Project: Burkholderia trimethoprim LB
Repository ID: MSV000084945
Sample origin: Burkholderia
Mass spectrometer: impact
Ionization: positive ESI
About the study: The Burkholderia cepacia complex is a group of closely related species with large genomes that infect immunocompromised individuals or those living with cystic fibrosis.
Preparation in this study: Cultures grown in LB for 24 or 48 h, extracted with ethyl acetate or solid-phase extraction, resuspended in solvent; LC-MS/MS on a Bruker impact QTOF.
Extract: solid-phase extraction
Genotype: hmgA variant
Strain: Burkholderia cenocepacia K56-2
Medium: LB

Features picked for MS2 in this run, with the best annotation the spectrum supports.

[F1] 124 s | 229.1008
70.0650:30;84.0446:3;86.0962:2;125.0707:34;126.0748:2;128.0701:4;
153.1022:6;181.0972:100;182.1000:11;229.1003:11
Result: The ion is C10H17N2O2S+. Confidence 1.00.
Peak formulas, by exact mass: 229.1003 precursor; 181.0972 C9H13N2O2+ (loss of CH4S); 153.1022 C8H13N2O+ (loss of C2H4OS); 125.0707 C6H9N2O+; 70.0650 C4H8N+

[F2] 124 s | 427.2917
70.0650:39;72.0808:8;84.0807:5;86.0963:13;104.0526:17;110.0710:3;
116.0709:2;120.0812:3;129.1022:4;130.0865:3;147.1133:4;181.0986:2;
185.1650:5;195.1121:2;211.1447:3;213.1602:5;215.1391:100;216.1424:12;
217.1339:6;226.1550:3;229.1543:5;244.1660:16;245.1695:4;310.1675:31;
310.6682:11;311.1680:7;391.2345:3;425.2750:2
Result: Likely formula C21H38N4O5 ([M+H]+, ion C21H39N4O5+). Confidence 0.93.
Possible structures for C21H38N4O5 [M+H]+ (probability): CC(C)CC(NC(=O)C(N)C(C)C)C(=O)N1CCCC1C(=O)NC(C(=O)O)C(C)C 0.04; CCC(C)C(NC(=O)C(N)C(C)C)C(=O)N1CCCC1C(=O)NC(C(=O)O)C(C)C (in silico) 0.03; CC(C)CC(N)C(=O)NC(C(=O)N1CCCC1C(=O)NC(C(=O)O)C(C)C)C(C)C (in silico) 0.03; CCC(C)C(N)C(=O)NC(C(=O)N1CCCC1C(=O)NC(C(=O)O)C(C)C)C(C)C (in silico) 0.03; not listed 0.87
Peak formulas, by exact mass: 244.1660 C11H22N3O3+; 229.1543 C11H21N2O3+; 217.1339 C13H17N2O+; 215.1391 C10H19N2O3+; 213.1602 C11H21N2O2+; 185.1650 C10H21N2O+; 129.1022 C6H13N2O+; 86.0963 C5H12N+; 84.0807 C5H10N+; 72.0808 C4H10N+; 70.0650 C4H8N+

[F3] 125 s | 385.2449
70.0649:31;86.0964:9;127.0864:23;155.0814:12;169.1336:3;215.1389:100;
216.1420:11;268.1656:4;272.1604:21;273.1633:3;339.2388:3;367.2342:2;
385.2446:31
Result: Likely formula C18H32N4O5 ([M+H]+, ion C18H33N4O5+). Confidence 0.97.
Possible structures for C18H32N4O5 [M+H]+ (probability): CCC(C)C(N)C(=O)NCC(=O)N1CCCC1C(=O)NC(C(=O)O)C(C)C (in silico) 0.11; CC(C)CC(N)C(=O)NCC(=O)N1CCCC1C(=O)NC(C(=O)O)C(C)C (in silico) 0.11; not listed 0.78
Peak formulas, by exact mass: 385.2446 precursor; 272.1604 C12H22N3O4+; 215.1389 C10H19N2O3+; 155.0814 C7H11N2O2+; 127.0864 C6H11N2O+; 86.0964 C5H12N+; 70.0649 C4H8N+

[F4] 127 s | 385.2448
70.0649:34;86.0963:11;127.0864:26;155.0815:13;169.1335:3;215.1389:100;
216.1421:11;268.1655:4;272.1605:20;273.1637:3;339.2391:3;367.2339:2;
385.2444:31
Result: Likely formula C18H32N4O5 ([M+H]+, ion C18H33N4O5+). Class: Polypeptides. Confidence 0.97.
Possible structures for C18H32N4O5 [M+H]+ (probability): CCC(C)C(N)C(=O)NCC(=O)N1CCCC1C(=O)NC(C(=O)O)C(C)C (in silico) 0.11; CC(C)CC(N)C(=O)NCC(=O)N1CCCC1C(=O)NC(C(=O)O)C(C)C (in silico) 0.11; not listed 0.78
Peak formulas, by exact mass: 385.2444 precursor; 272.1605 C12H22N3O4+; 215.1389 C10H19N2O3+; 155.0815 C7H11N2O2+; 127.0864 C6H11N2O+; 86.0963 C5H12N+; 70.0649 C4H8N+

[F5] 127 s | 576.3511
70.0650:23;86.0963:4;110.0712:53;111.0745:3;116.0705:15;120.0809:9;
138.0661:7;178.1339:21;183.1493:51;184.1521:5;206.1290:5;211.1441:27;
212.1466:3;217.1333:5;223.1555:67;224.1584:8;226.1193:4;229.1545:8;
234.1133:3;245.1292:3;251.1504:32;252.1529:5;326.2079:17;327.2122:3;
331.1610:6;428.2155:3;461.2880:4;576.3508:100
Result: Likely formula C28H45N7O6 ([M+H]+, ion C28H46N7O6+). Confidence 0.98.
Possible structures for C28H45N7O6 [M+H]+ (probability): CC(C)CC(NC(=O)C1CCCN1C(=O)C(CC(C)C)NC(=O)C(N)Cc1cnc[nH]1)C(=O)N1CCCC1C(=O)O 0.30; CC(C)CC(N)C(=O)NC(Cc1cnc[nH]1)C(=O)N1CCCC1C(=O)NC(CC(C)C)C(=O)N1CCCC1C(=O)O (in silico) 0.04; not listed 0.66
Peak formulas, by exact mass: 576.3508 precursor; 331.1610 C13H23N4O6+; 251.1504 C12H19N4O2+; 245.1292 C14H17N2O2+; 229.1545 C11H21N2O3+; 226.1193 C10H16N3O3+; 223.1555 C11H19N4O+; 217.1333 C13H17N2O+; 211.1441 C11H19N2O2+; 206.1290 C11H16N3O+; 178.1339 C10H16N3+; 138.0661 C6H8N3O+; 120.0809 C8H10N+; 116.0705 C5H10NO2+; 110.0712 C5H8N3+; 86.0963 C5H12N+; 70.0650 C4H8N+

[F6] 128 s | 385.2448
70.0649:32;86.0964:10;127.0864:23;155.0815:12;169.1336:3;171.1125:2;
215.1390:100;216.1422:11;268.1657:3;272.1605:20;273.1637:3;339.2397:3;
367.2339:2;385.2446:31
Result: Likely formula C18H32N4O5 ([M+H]+, ion C18H33N4O5+). Confidence 0.97.
Possible structures for C18H32N4O5 [M+H]+ (probability): CCC(C)C(N)C(=O)NCC(=O)N1CCCC1C(=O)NC(C(=O)O)C(C)C (in silico) 0.11; CC(C)CC(N)C(=O)NCC(=O)N1CCCC1C(=O)NC(C(=O)O)C(C)C (in silico) 0.11; not listed 0.78
Peak formulas, by exact mass: 385.2446 precursor; 272.1605 C12H22N3O4+; 215.1390 C10H19N2O3+; 155.0815 C7H11N2O2+; 127.0864 C6H11N2O+; 86.0964 C5H12N+; 70.0649 C4H8N+

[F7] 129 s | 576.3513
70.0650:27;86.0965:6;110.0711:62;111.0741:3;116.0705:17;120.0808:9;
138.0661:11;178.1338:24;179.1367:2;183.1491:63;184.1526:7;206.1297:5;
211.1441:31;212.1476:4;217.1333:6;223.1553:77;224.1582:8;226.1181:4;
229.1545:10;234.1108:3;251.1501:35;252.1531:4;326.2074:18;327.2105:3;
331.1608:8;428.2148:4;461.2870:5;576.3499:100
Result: Likely formula C28H45N7O6 ([M+H]+, ion C28H46N7O6+). Confidence 0.98.
Possible structures for C28H45N7O6 [M+H]+ (probability): CC(C)CC(NC(=O)C1CCCN1C(=O)C(CC(C)C)NC(=O)C(N)Cc1cnc[nH]1)C(=O)N1CCCC1C(=O)O 0.30; CC(C)CC(N)C(=O)NC(Cc1cnc[nH]1)C(=O)N1CCCC1C(=O)NC(CC(C)C)C(=O)N1CCCC1C(=O)O (in silico) 0.04; not listed 0.66
Peak formulas, by exact mass: 576.3499 precursor; 461.2870 C23H37N6O4+; 331.1608 C13H23N4O6+; 251.1501 C12H19N4O2+; 229.1545 C11H21N2O3+; 226.1181 C10H16N3O3+; 223.1553 C11H19N4O+; 217.1333 C13H17N2O+; 211.1441 C11H19N2O2+; 178.1338 C10H16N3+; 138.0661 C6H8N3O+; 120.0808 C8H10N+; 116.0705 C5H10NO2+; 110.0711 C5H8N3+; 86.0965 C5H12N+; 70.0650 C4H8N+

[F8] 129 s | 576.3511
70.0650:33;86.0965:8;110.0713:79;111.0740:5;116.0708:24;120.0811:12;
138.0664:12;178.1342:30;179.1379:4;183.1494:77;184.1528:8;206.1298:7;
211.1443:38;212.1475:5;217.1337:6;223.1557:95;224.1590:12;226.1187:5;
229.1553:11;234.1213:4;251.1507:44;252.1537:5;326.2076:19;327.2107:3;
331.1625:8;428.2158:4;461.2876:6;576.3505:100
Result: Likely formula C28H45N7O6 ([M+H]+, ion C28H46N7O6+). Class: Polypeptides. Confidence 0.98.
Possible structures for C28H45N7O6 [M+H]+ (probability): CC(C)CC(NC(=O)C1CCCN1C(=O)C(CC(C)C)NC(=O)C(N)Cc1cnc[nH]1)C(=O)N1CCCC1C(=O)O 0.30; CC(C)CC(N)C(=O)NC(Cc1cnc[nH]1)C(=O)N1CCCC1C(=O)NC(CC(C)C)C(=O)N1CCCC1C(=O)O (in silico) 0.04; not listed 0.66
Peak formulas, by exact mass: 576.3505 precursor; 461.2876 C23H37N6O4+; 251.1507 C12H19N4O2+; 229.1553 C11H21N2O3+; 226.1187 C10H16N3O3+; 223.1557 C11H19N4O+; 217.1337 C13H17N2O+; 211.1443 C11H19N2O2+; 178.1342 C10H16N3+; 138.0664 C6H8N3O+; 120.0811 C8H10N+; 116.0708 C5H10NO2+; 110.0713 C5H8N3+; 86.0965 C5H12N+; 70.0650 C4H8N+

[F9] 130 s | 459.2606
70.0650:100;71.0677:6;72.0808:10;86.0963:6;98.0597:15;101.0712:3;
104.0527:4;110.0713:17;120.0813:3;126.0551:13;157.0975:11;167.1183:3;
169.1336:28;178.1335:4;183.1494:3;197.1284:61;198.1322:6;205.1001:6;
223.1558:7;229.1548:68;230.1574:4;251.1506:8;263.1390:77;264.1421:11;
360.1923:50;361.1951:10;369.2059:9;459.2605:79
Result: Likely formula C24H34N4O5 ([M+H]+, ion C24H35N4O5+). Confidence 0.96.
Possible structures for C24H34N4O5 [M+H]+ (probability): CC(C)C(N)C(=O)N1CCCC1C(=O)N1CCCC1C(=O)NC(Cc1ccccc1)C(=O)O (in silico) 0.22; not listed 0.78
Peak formulas, by exact mass: 459.2605 precursor; 360.1923 C19H26N3O4+ (loss of C5H9NO); 263.1390 C14H19N2O3+; 251.1506 C12H19N4O2+; 229.1548 C11H21N2O3+; 223.1558 C11H19N4O+; 205.1001 C16H13+; 197.1284 C10H17N2O2+; 178.1335 C10H16N3+; 169.1336 C9H17N2O+; 157.0975 C7H13N2O2+; 126.0551 C6H8NO2+; 110.0713 C5H8N3+; 98.0597 C5H8NO+; 86.0963 C5H12N+; 72.0808 C4H10N+; 70.0650 C4H8N+

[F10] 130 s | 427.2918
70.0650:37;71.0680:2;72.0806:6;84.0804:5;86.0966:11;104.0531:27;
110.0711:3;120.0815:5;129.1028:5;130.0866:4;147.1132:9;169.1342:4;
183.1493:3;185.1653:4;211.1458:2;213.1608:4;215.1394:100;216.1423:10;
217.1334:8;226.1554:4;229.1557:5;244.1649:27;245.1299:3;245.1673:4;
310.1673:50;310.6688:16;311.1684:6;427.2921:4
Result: Likely formula C21H38N4O5 ([M+H]+, ion C21H39N4O5+). Class: Polypeptides. Confidence 0.93.
Possible structures for C21H38N4O5 [M+H]+ (probability): CC(C)CC(NC(=O)C(N)C(C)C)C(=O)N1CCCC1C(=O)NC(C(=O)O)C(C)C 0.04; CCC(C)C(NC(=O)C(N)C(C)C)C(=O)N1CCCC1C(=O)NC(C(=O)O)C(C)C (in silico) 0.03; CC(C)CC(N)C(=O)NC(C(=O)N1CCCC1C(=O)NC(C(=O)O)C(C)C)C(C)C (in silico) 0.03; CCC(C)C(N)C(=O)NC(C(=O)N1CCCC1C(=O)NC(C(=O)O)C(C)C)C(C)C (in silico) 0.03; not listed 0.87
Peak formulas, by exact mass: 427.2921 precursor; 244.1649 C11H22N3O3+; 226.1554 C11H20N3O2+; 217.1334 C13H17N2O+; 215.1394 C10H19N2O3+; 185.1653 C10H21N2O+; 147.1132 C6H15N2O2+; 130.0866 C6H12NO2+; 129.1028 C6H13N2O+; 120.0815 C8H10N+; 86.0966 C5H12N+; 84.0804 C5H10N+; 72.0806 C4H10N+; 70.0650 C4H8N+

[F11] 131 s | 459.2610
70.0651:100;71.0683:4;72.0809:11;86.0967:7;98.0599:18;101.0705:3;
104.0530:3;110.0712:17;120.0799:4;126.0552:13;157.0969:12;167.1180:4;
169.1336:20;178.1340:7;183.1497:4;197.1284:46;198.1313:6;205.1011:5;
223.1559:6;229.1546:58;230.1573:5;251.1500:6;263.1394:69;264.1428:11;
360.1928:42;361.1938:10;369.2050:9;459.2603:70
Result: Likely formula C24H34N4O5 ([M+H]+, ion C24H35N4O5+). Class: Polypeptides. Confidence 0.96.
Possible structures for C24H34N4O5 [M+H]+ (probability): CC(C)C(N)C(=O)N1CCCC1C(=O)N1CCCC1C(=O)NC(Cc1ccccc1)C(=O)O (in silico) 0.22; not listed 0.78
Peak formulas, by exact mass: 459.2603 precursor; 360.1928 C21H28O5+•; 263.1394 C14H19N2O3+; 251.1500 C12H19N4O2+; 229.1546 C11H21N2O3+; 223.1559 C11H19N4O+; 205.1011 C16H13+; 197.1284 C10H17N2O2+; 178.1340 C10H16N3+; 169.1336 C9H17N2O+; 157.0969 C7H13N2O2+; 126.0552 C6H8NO2+; 110.0712 C5H8N3+; 98.0599 C5H8NO+; 86.0967 C5H12N+; 72.0809 C4H10N+; 70.0651 C4H8N+

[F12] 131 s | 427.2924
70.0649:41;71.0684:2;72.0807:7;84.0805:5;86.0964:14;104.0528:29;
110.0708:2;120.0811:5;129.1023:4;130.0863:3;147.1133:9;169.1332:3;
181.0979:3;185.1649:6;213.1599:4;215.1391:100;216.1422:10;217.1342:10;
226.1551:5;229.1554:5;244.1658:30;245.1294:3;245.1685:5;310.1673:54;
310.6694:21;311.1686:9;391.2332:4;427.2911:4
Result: Likely formula C21H38N4O5 ([M+H]+, ion C21H39N4O5+). Confidence 0.93.
Possible structures for C21H38N4O5 [M+H]+ (probability): CC(C)CC(NC(=O)C(N)C(C)C)C(=O)N1CCCC1C(=O)NC(C(=O)O)C(C)C 0.04; CCC(C)C(NC(=O)C(N)C(C)C)C(=O)N1CCCC1C(=O)NC(C(=O)O)C(C)C (in silico) 0.03; CC(C)CC(N)C(=O)NC(C(=O)N1CCCC1C(=O)NC(C(=O)O)C(C)C)C(C)C (in silico) 0.03; CCC(C)C(N)C(=O)NC(C(=O)N1CCCC1C(=O)NC(C(=O)O)C(C)C)C(C)C (in silico) 0.03; not listed 0.87
Peak formulas, by exact mass: 427.2911 precursor; 244.1658 C11H22N3O3+; 229.1554 C11H21N2O3+; 226.1551 C11H20N3O2+; 217.1342 C13H17N2O+; 215.1391 C10H19N2O3+; 213.1599 C11H21N2O2+; 185.1649 C10H21N2O+; 147.1133 C6H15N2O2+; 129.1023 C6H13N2O+; 120.0811 C8H10N+; 86.0964 C5H12N+; 84.0805 C5H10N+; 72.0807 C4H10N+; 70.0649 C4H8N+
